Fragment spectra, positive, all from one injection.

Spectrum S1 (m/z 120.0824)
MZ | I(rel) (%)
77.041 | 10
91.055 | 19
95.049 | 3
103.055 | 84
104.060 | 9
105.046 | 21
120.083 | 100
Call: Composition C8H10N+; not identified further. Estimated probability 1.00. It comes off at 1.0 min.
Assigned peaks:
- 77.041 C6H5+
- 91.055 C7H7+
- 103.055 C8H7+
- 120.083 C8H10N+ precursor

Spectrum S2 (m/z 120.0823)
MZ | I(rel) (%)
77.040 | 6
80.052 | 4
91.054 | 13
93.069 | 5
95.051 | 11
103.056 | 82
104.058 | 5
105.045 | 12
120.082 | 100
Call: Composition C8H10N+; not identified further. Estimated probability 1.00. It comes off at 0.9 min.
Assigned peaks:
- 77.040 C6H5+
- 80.052 C5H6N+
- 91.054 C7H7+
- 93.069 C7H9+
- 103.056 C8H7+
- 120.082 C8H10N+ precursor

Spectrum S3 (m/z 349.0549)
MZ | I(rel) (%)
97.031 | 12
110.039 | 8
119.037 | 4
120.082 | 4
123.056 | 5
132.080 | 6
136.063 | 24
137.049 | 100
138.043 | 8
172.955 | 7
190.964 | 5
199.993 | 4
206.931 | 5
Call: Ion C10H14N4O8P+, likely [M+H]+ of C10H13N4O8P; structure open. Estimated probability 1.00. It comes off at 0.9 min.
Structure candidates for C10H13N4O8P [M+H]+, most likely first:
- Inosine-5'-monophosphate, O=c1nc[nH]c2c1ncn2C1OC(COP(=O)(O)O)C(O)C1O, p=48%
- Inosine 2'-phosphate, O=c1nc[nH]c2c1ncn2C1OC(CO)C(O)C1OP(=O)(O)O, p=14%
- inosine 3'-monophosphate, O=P(O)(O)OC1C(CO)OC(n2cnc3c(O)ncnc32)C1O, p=12%
- O=c1[nH]cnc2c1ncn2C1OC(CO)C(O)(P(=O)(O)O)C1O, p=3%
- none of these, p=23%
Assigned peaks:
- 97.031 C5H5O2+
- 120.082 C8H10N+
- 123.056 C6H7N2O+
- 136.063 C4H10NO4+

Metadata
Sample origin: Mus musculus
MS platform: maXis
Preparation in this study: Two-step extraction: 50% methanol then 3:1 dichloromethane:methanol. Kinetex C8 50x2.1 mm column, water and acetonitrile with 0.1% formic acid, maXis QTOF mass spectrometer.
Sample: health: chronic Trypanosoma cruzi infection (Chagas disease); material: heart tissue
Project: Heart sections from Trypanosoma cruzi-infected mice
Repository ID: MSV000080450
